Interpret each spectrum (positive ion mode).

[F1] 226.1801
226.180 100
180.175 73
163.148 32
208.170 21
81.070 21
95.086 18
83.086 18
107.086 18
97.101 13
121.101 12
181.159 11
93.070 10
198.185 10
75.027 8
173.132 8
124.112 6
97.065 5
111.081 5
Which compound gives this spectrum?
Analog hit: Brassylic acid | O=C(O)CCCCCCCCCCCC(=O)O | [M+H-H2O]+ | delta -0.9840 | +HN -O. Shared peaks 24, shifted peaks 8. Ion formula C13H24NO2+. Treat the relationship as a lead only. Retention time: 9.0 min.
Assigned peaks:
- 81.070 C6H9+
- 83.086 C6H11+
- 93.070 C7H9+
- 95.086 C7H11+
- 97.065 C6H9O+
- 97.101 C7H13+
- 107.086 C8H11+
- 111.081 C7H11O+
- 121.101 C9H13+
- 124.112 C8H14N+
- 163.148 C12H19+ (CH5NO2 lost)
- 173.132 C13H17+ (2 H2O + NH3 lost)
- 180.175 C12H22N+ (CH2O2 lost)
- 181.159 C12H21O+ (CH3NO lost)
- 208.170 C13H22NO+ (H2O lost)
- 226.180 C13H24NO2+ (precursor)

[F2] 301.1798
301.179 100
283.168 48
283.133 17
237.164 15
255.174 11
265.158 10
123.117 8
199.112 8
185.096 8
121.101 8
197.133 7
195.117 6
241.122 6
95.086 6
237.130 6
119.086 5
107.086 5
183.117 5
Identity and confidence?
Ion formula C19H25O3+; adduct and structure open. Retention time: 9.0 min.
Assigned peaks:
- 95.086 C7H11+
- 107.086 C8H11+
- 119.086 C9H11+
- 121.101 C9H13+
- 123.117 C9H15+
- 183.117 C14H15+
- 185.096 C13H13O+
- 195.117 C15H15+
- 197.133 C15H17+
- 199.112 C14H15O+
- 237.164 C18H21+ (CH2O2 + H2O lost)
- 241.122 C16H17O2+ (C3H8O lost)
- 255.174 C18H23O+ (CH2O2 lost)
- 265.158 C19H21O+ (2 H2O lost)
- 283.168 C19H23O2+ (H2O lost)
- 301.179 C19H25O3+ (precursor)

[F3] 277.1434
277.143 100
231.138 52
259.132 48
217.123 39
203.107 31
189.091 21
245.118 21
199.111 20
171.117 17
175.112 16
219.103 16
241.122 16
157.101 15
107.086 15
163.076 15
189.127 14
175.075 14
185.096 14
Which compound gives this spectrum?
Ion formula C16H21O4+; adduct and structure open. Retention time: 9.0 min.
Assigned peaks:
- 107.086 C8H11+
- 157.101 C12H13+
- 163.076 C10H11O2+
- 171.117 C13H15+
- 175.075 C11H11O2+
- 175.112 C12H15O+
- 185.096 C13H13O+ (C3H8O3 lost)
- 189.091 C12H13O2+ (C4H8O2 lost)
- 189.127 C13H17O+ (C3H4O3 lost)
- 199.111 C14H15O+ (C2H6O3 lost)
- 203.107 C13H15O2+ (C3H6O2 lost)
- 217.123 C14H17O2+ (C2H4O2 lost)
- 219.103 C13H15O3+ (C3H6O lost)
- 231.138 C15H19O2+ (CH2O2 lost)
- 241.122 C16H17O2+ (2 H2O lost)
- 245.118 C15H17O3+ (CH4O lost)
- 277.143 C16H21O4+ (precursor)

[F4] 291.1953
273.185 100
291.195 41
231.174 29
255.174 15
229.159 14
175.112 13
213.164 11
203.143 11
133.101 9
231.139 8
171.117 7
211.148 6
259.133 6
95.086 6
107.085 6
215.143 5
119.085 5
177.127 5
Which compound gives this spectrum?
C18H27O3+; most likely C18H26O3 as [M+H]+. No structure assigned. Retention time: 9.0 min.
Assigned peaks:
- 95.086 C7H11+
- 107.085 C8H11+
- 119.085 C9H11+
- 133.101 C10H13+
- 171.117 C13H15+
- 175.112 C12H15O+
- 177.127 C12H17O+
- 203.143 C14H19O+ (C4H8O2 lost)
- 211.148 C16H19+ (C2H8O3 lost)
- 213.164 C16H21+ (C2H6O3 lost)
- 215.143 C15H19O+ (C3H8O2 lost)
- 229.159 C16H21O+ (C2H6O2 lost)
- 231.139 C15H19O2+ (C3H8O lost)
- 231.174 C16H23O+ (C2H4O2 lost)
- 255.174 C18H23O+ (2 H2O lost)
- 273.185 C18H25O2+ (H2O lost)
- 291.195 C18H27O3+ (precursor)

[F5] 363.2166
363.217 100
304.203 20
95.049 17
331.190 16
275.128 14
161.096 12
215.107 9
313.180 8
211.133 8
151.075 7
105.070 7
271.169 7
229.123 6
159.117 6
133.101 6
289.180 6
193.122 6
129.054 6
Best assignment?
C21H31O5+; most likely C21H30O5 as [M+H]+. No structure assigned. Retention time: 9.0 min.
Assigned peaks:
- 95.049 C6H7O+
- 105.070 C8H9+
- 129.054 C6H9O3+
- 133.101 C10H13+
- 151.075 C9H11O2+
- 159.117 C12H15+
- 161.096 C11H13O+
- 193.122 C12H17O2+
- 211.133 C12H19O3+
- 215.107 C14H15O2+
- 229.123 C15H17O2+
- 271.169 C18H23O2+ (C3H8O3 lost)
- 275.128 C16H19O4+ (C5H12O lost)
- 289.180 C18H25O3+ (C3H6O2 lost)
- 304.203 C19H28O3+•
- 313.180 C20H25O3+ (CH6O2 lost)
- 331.190 C20H27O4+ (CH4O lost)
- 363.217 C21H31O5+ (precursor)

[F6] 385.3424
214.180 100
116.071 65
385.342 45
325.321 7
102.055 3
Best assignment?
C22H45N2O3+; most likely C22H44N2O3 as [M+H]+. No structure assigned. Class: Organonitrogen compounds. Retention time: 9.0 min.
Assigned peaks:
- 116.071 C5H10NO2+
- 214.180 C12H24NO2+
- 325.321 C20H41N2O+ (C2H4O2 lost)
- 385.342 C22H45N2O3+ (precursor)

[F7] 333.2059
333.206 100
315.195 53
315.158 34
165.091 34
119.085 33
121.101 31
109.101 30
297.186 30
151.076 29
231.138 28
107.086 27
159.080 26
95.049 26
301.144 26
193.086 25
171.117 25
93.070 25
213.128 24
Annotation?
Ion formula C20H29O4+; adduct and structure open. Retention time: 9.0 min.
Assigned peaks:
- 93.070 C7H9+
- 95.049 C6H7O+
- 107.086 C8H11+
- 109.101 C8H13+
- 119.085 C9H11+
- 121.101 C9H13+
- 151.076 C9H11O2+
- 159.080 C11H11O+
- 165.091 C10H13O2+
- 171.117 C13H15+
- 193.086 C11H13O3+
- 213.128 C15H17O+
- 231.138 C15H19O2+
- 297.186 C20H25O2+ (2 H2O lost)
- 315.195 C20H27O3+ (H2O lost)
- 333.206 C20H29O4+ (precursor)

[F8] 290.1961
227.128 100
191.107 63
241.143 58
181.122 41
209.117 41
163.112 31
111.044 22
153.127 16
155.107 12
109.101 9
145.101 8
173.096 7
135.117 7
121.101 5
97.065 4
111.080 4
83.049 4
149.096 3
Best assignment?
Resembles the [M+NH4]+ spectrum of 4-Oxododecanedioic acid (O=C(O)CCCCCCCC(=O)CCC(=O)O, m/z 262.1649); the precursor differs by +C2H4. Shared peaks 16, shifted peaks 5. Formula C14H24O5, [M+NH4]+. The formula is firmer than the structure. Retention time: 9.1 min.
Assigned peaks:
- 83.049 C5H7O+
- 97.065 C6H9O+
- 109.101 C8H13+
- 111.044 C6H7O2+
- 111.080 C7H11O+
- 121.101 C9H13+
- 135.117 C10H15+
- 145.101 C11H13+
- 149.096 C10H13O+
- 153.127 C10H17O+
- 163.112 C11H15O+
- 173.096 C12H13O+
- 181.122 C11H17O2+
- 191.107 C12H15O2+ (C2H13NO3 lost)
- 209.117 C12H17O3+ (C2H11NO2 lost)
- 227.128 C12H19O4+ (C2H9NO lost)

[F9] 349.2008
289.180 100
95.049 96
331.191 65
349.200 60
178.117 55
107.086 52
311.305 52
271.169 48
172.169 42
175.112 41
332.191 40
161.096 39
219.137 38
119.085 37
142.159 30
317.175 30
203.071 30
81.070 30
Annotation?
C20H29O5+; most likely C20H28O5 as [M+H]+. No structure assigned. Retention time: 9.1 min.
Assigned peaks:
- 81.070 C6H9+
- 95.049 C6H7O+
- 107.086 C8H11+
- 119.085 C9H11+
- 161.096 C11H13O+
- 175.112 C12H15O+
- 203.071 C12H11O3+
- 219.137 C14H19O2+
- 271.169 C18H23O2+ (C2H6O3 lost)
- 289.180 C18H25O3+ (C2H4O2 lost)
- 317.175 C19H25O4+ (CH4O lost)
- 331.191 C20H27O4+ (H2O lost)
- 349.200 C20H29O5+ (precursor)

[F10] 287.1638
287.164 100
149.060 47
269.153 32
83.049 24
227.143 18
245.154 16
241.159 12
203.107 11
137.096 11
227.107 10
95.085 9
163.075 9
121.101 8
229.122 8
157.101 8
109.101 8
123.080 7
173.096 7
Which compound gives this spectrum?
Ion formula C18H23O3+; adduct and structure open. Retention time: 9.1 min.
Assigned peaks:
- 83.049 C5H7O+
- 95.085 C7H11+
- 109.101 C8H13+
- 121.101 C9H13+
- 123.080 C8H11O+
- 137.096 C9H13O+
- 149.060 C9H9O2+
- 157.101 C12H13+
- 163.075 C10H11O2+
- 173.096 C12H13O+
- 203.107 C13H15O2+ (C5H8O lost)
- 227.107 C15H15O2+ (C3H8O lost)
- 227.143 C16H19O+ (C2H4O2 lost)
- 229.122 C15H17O2+ (C3H6O lost)
- 241.159 C17H21O+ (CH2O2 lost)
- 245.154 C16H21O2+ (C2H2O lost)
- 269.153 C18H21O2+ (H2O lost)
- 287.164 C18H23O3+ (precursor)

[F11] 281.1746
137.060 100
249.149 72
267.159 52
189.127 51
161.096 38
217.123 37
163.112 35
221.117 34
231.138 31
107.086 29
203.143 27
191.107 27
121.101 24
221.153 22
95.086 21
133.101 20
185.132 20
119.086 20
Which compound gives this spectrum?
Ion formula C16H25O4+; adduct and structure open. Retention time: 9.1 min.
Assigned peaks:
- 95.086 C7H11+
- 107.086 C8H11+
- 119.086 C9H11+
- 121.101 C9H13+
- 133.101 C10H13+
- 137.060 C8H9O2+
- 161.096 C11H13O+
- 163.112 C11H15O+
- 185.132 C14H17+ (C2H8O4 lost)
- 189.127 C13H17O+ (C3H8O3 lost)
- 191.107 C12H15O2+ (C4H10O2 lost)
- 203.143 C14H19O+ (C2H6O3 lost)
- 217.123 C14H17O2+ (C2H8O2 lost)
- 221.117 C13H17O3+ (C3H8O lost)
- 221.153 C14H21O2+ (C2H4O2 lost)
- 231.138 C15H19O2+ (CH6O2 lost)
- 249.149 C15H21O3+ (CH4O lost)
- 267.159 C15H23O4+ (CH2 lost)

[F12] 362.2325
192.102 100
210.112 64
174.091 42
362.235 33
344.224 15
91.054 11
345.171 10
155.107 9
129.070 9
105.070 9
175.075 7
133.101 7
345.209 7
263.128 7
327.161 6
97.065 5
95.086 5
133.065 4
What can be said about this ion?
Ion formula C21H32NO4+; adduct and structure open. Retention time: 9.2 min.
Assigned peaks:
- 91.054 C7H7+
- 95.086 C7H11+
- 97.065 C6H9O+
- 105.070 C8H9+
- 129.070 C10H9+
- 133.065 C9H9O+
- 133.101 C10H13+
- 155.107 C9H15O2+
- 174.091 C11H12NO+
- 175.075 C11H11O2+
- 192.102 C11H14NO2+
- 210.112 C11H16NO3+
- 263.128 C15H19O4+ (C6H13N lost)
- 362.235 C21H32NO4+ (precursor)

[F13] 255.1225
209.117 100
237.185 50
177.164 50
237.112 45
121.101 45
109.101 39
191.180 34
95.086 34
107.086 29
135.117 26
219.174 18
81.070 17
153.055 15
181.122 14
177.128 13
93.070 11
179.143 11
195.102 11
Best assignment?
C13H19O5+; most likely C13H18O5 as [M+H]+. No structure assigned. Retention time: 9.2 min.
Assigned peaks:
- 81.070 C6H9+
- 93.070 C7H9+
- 95.086 C7H11+
- 107.086 C8H11+
- 109.101 C8H13+
- 121.101 C9H13+
- 135.117 C10H15+
- 153.055 C8H9O3+
- 177.128 C12H17O+ (CH2O4 lost)
- 181.122 C11H17O2+ (C2H2O3 lost)
- 195.102 C11H15O3+ (C2H4O2 lost)
- 209.117 C12H17O3+ (CH2O2 lost)
- 237.112 C13H17O4+ (H2O lost)

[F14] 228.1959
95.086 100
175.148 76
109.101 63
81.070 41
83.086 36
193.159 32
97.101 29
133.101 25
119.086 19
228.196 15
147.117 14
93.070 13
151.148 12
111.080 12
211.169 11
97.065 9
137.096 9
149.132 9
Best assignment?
Ion formula C13H26NO2+; adduct and structure open. Class: Fatty Acyls. Retention time: 9.2 min.
Assigned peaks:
- 81.070 C6H9+
- 83.086 C6H11+
- 93.070 C7H9+
- 95.086 C7H11+
- 97.065 C6H9O+
- 97.101 C7H13+
- 109.101 C8H13+
- 111.080 C7H11O+
- 119.086 C9H11+
- 133.101 C10H13+ (C3H13NO2 lost)
- 147.117 C11H15+ (C2H11NO2 lost)
- 149.132 C11H17+ (C2H9NO2 lost)
- 151.148 C11H19+ (C2H7NO2 lost)
- 175.148 C13H19+ (2 H2O + NH3 lost)
- 193.159 C13H21O+ (H2O + NH3 lost)
- 211.169 C13H23O2+ (NH3 lost)
- 228.196 C13H26NO2+ (precursor)

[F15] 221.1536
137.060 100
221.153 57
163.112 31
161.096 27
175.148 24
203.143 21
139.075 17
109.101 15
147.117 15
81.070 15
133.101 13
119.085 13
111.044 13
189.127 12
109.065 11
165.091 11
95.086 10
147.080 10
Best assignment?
Ion formula C14H21O2+; adduct and structure open. Possibly an in-source product of F11. Retention time: 9.2 min.
Assigned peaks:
- 81.070 C6H9+
- 95.086 C7H11+
- 109.065 C7H9O+
- 109.101 C8H13+
- 111.044 C6H7O2+
- 119.085 C9H11+
- 133.101 C10H13+ (C4H8O2 lost)
- 137.060 C8H9O2+ (C6H12 lost)
- 139.075 C8H11O2+ (C6H10 lost)
- 147.080 C10H11O+ (C4H10O lost)
- 147.117 C11H15+ (C3H6O2 lost)
- 161.096 C11H13O+ (C3H8O lost)
- 163.112 C11H15O+ (C3H6O lost)
- 165.091 C10H13O2+ (C4H8 lost)
- 175.148 C13H19+ (CH2O2 lost)
- 189.127 C13H17O+ (CH4O lost)
- 203.143 C14H19O+ (H2O lost)
- 221.153 C14H21O2+ (precursor)

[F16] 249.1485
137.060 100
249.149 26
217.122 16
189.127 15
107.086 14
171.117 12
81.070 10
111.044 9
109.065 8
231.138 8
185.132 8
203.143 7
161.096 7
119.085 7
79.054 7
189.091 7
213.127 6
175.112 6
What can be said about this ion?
Ion formula C15H21O3+; adduct and structure open. Retention time: 9.2 min.
Assigned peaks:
- 79.054 C6H7+
- 81.070 C6H9+
- 107.086 C8H11+
- 109.065 C7H9O+
- 111.044 C6H7O2+
- 119.085 C9H11+
- 137.060 C8H9O2+
- 161.096 C11H13O+ (C4H8O2 lost)
- 171.117 C13H15+ (C2H6O3 lost)
- 175.112 C12H15O+ (C3H6O2 lost)
- 185.132 C14H17+ (CH2O2 + H2O lost)
- 189.091 C12H13O2+ (C3H8O lost)
- 189.127 C13H17O+ (C2H4O2 lost)
- 203.143 C14H19O+ (CH2O2 lost)
- 213.127 C15H17O+ (2 H2O lost)
- 217.122 C14H17O2+ (CH4O lost)
- 231.138 C15H19O2+ (H2O lost)
- 249.149 C15H21O3+ (precursor)

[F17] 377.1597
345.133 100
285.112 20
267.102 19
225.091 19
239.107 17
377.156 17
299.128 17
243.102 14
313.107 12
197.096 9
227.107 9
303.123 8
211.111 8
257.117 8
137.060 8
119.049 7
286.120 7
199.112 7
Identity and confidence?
C20H25O7+; most likely C20H24O7 as [M+H]+. No structure assigned. Retention time: 9.2 min.
Assigned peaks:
- 119.049 C8H7O+
- 137.060 C8H9O2+
- 197.096 C14H13O+
- 199.112 C14H15O+
- 211.111 C15H15O+
- 225.091 C15H13O2+
- 227.107 C15H15O2+
- 239.107 C16H15O2+
- 243.102 C15H15O3+
- 257.117 C16H17O3+
- 267.102 C17H15O3+
- 285.112 C17H17O4+ (C3H8O3 lost)
- 299.128 C18H19O4+ (C2H6O3 lost)
- 303.123 C17H19O5+ (C3H6O2 lost)
- 313.107 C18H17O5+ (C2H8O2 lost)
- 345.133 C19H21O6+ (CH4O lost)
- 377.156 C20H25O7+ (precursor)

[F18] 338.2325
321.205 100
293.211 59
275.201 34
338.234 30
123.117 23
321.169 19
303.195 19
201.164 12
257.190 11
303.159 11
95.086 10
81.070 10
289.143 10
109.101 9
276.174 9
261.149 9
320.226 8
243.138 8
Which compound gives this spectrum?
C19H32NO4+; most likely C19H28O4 as [M+NH4]+. No structure assigned. Retention time: 9.2 min.
Assigned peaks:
- 81.070 C6H9+
- 95.086 C7H11+
- 109.101 C8H13+
- 123.117 C9H15+
- 201.164 C15H21+
- 243.138 C16H19O2+ (C3H13NO2 lost)
- 257.190 C18H25O+ (CH7NO3 lost)
- 261.149 C16H21O3+ (C3H11NO lost)
- 275.201 C18H27O2+ (CH5NO2 lost)
- 293.211 C18H29O3+ (CH3NO lost)
- 303.195 C19H27O3+ (H2O + NH3 lost)
- 321.205 C19H29O4+ (NH3 lost)
- 338.234 C19H32NO4+ (precursor)

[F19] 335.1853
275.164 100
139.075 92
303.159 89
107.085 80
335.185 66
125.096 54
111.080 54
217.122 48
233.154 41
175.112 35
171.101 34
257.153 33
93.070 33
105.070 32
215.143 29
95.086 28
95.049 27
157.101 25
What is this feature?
Ion formula C19H27O5+; adduct and structure open. Retention time: 9.3 min.
Assigned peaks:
- 93.070 C7H9+
- 95.049 C6H7O+
- 95.086 C7H11+
- 105.070 C8H9+
- 107.085 C8H11+
- 111.080 C7H11O+
- 125.096 C8H13O+
- 139.075 C8H11O2+
- 157.101 C12H13+
- 171.101 C9H15O3+
- 175.112 C12H15O+
- 215.143 C15H19O+
- 217.122 C14H17O2+
- 233.154 C15H21O2+
- 257.153 C17H21O2+ (C2H6O3 lost)
- 275.164 C17H23O3+ (C2H4O2 lost)
- 303.159 C18H23O4+ (CH4O lost)
- 335.185 C19H27O5+ (precursor)

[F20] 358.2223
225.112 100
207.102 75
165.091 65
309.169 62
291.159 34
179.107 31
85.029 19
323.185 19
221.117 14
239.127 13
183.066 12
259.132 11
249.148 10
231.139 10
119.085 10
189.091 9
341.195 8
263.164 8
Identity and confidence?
C18H32NO6+; most likely C18H28O6 as [M+NH4]+. No structure assigned. Retention time: 9.3 min.
Assigned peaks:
- 85.029 C4H5O2+
- 119.085 C9H11+
- 165.091 C10H13O2+
- 179.107 C11H15O2+
- 183.066 C9H11O4+
- 189.091 C12H13O2+
- 225.112 C12H17O4+
- 239.127 C13H19O4+
- 249.148 C15H21O3+
- 259.132 C16H19O3+ (C2H13NO3 lost)
- 263.164 C16H23O3+ (C2H9NO3 lost)
- 291.159 C17H23O4+ (CH9NO2 lost)
- 309.169 C17H25O5+ (CH7NO lost)
- 323.185 C18H27O5+ (H2O + NH3 lost)
- 341.195 C18H29O6+ (NH3 lost)

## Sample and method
Source given for the study: Ocean Environmental Samples
Acquired on: Q Exactive
Study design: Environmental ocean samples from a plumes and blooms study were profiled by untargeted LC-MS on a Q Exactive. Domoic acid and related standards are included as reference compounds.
Method: Q Exactive LC-MS
Title: 220420 PlumesBlooms EnvMetabOrbi
Tags: Ocean
